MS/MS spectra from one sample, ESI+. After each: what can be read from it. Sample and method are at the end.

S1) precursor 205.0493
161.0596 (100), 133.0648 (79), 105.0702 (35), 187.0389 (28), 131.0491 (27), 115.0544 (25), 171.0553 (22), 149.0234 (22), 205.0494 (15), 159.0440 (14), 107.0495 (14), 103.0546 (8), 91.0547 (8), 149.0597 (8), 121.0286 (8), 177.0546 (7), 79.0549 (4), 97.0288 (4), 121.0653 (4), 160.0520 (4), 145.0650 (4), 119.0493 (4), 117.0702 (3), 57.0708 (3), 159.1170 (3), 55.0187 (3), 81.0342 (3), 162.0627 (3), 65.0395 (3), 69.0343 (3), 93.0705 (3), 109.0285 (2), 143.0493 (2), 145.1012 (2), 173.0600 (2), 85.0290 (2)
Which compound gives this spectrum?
Composition C11H9O4+; not identified further. Collision energy 27.5.
Peaks:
- 205.0494 C11H9O4+ (precursor)
- 187.0389 C11H7O3+ (loss of H2O)
- 177.0546 C10H9O3+ (loss of CO)
- 161.0596 C10H9O2+ (loss of CO2)
- 159.0440 C10H7O2+ (loss of CH2O2)
- 149.0597 C9H9O2+ (loss of C2O2)
- 149.0234 C8H5O3+ (loss of C3H4O)
- 133.0648 C9H9O+ (loss of C2O3)
- 131.0491 C9H7O+ (loss of C2H2O3)
- 121.0653 C8H9O+ (loss of C3O3)
- 121.0286 C7H5O2+ (loss of C4H4O2)
- 115.0544 C9H7+ (loss of C2H2O4)
- 107.0495 C7H7O+ (loss of C4H2O3)
- 105.0702 C8H9+ (loss of C3O4)
- 103.0546 C8H7+
- 97.0288 C5H5O2+
- 91.0547 C7H7+

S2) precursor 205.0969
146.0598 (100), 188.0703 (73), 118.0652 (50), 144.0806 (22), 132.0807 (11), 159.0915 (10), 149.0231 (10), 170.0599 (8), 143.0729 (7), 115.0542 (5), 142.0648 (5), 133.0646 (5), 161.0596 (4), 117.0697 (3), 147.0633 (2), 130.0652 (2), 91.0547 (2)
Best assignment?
[M+H]+ of Tryptophan (C11H12N2O2); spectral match. c1ccc2c(CC(N)C(=O)O)c[nH]c2c1. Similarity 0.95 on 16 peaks. Collision energy 27.5.
Peaks:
- 188.0703 C11H10NO2+ (loss of NH3)
- 170.0599 C11H8NO+ (loss of H2O + NH3)
- 159.0915 C10H11N2+ tryptophan immonium
- 146.0598 C9H8NO+ (loss of C2H5NO)
- 144.0806 C10H10N+ (loss of CH3NO2)
- 142.0648 C10H8N+ (loss of CH5NO2)
- 132.0807 C9H10N+ (*Cc1c[nH]c2ccccc12)
- 130.0652 C9H8N+ indolylmethyl (quinolinium)
- 118.0652 C8H8N+ (*c1c[nH]c2ccccc12)
- 117.0697 C9H9+ (loss of C2H4N2O2)
- 115.0542 C9H7+ (loss of C2H6N2O2)
- 91.0547 C7H7+

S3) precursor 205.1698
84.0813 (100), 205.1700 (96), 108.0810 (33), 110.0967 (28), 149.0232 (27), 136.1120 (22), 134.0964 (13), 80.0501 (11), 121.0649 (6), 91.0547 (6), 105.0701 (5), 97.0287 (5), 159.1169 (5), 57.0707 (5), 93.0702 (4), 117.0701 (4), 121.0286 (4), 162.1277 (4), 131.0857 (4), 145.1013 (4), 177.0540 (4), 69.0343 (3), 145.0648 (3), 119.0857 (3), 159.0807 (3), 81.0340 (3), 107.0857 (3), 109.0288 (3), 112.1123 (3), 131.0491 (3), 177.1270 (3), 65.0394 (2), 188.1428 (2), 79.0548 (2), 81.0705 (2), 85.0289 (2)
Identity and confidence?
C13H21N2+; most likely C13H20N2 as [M+H]+. No structure assigned. Collision energy 27.5.
Peaks:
- 205.1700 C13H21N2+ (precursor)
- 162.1277 C11H16N+ (loss of C2H5N)
- 159.1169 C12H15+ (loss of CH6N2)
- 136.1120 C9H14N+ (loss of C4H7N)
- 134.0964 C9H12N+ (loss of C4H9N)
- 131.0857 C10H11+ (loss of C3H10N2)
- 117.0701 C9H9+ (loss of C4H12N2)
- 110.0967 C7H12N+ (loss of C6H9N)
- 108.0810 C7H10N+ (loss of C6H11N)
- 105.0701 C8H9+
- 93.0702 C7H9+
- 91.0547 C7H7+
- 84.0813 C5H10N+
- 80.0501 C5H6N+
- 57.0707 C4H9+
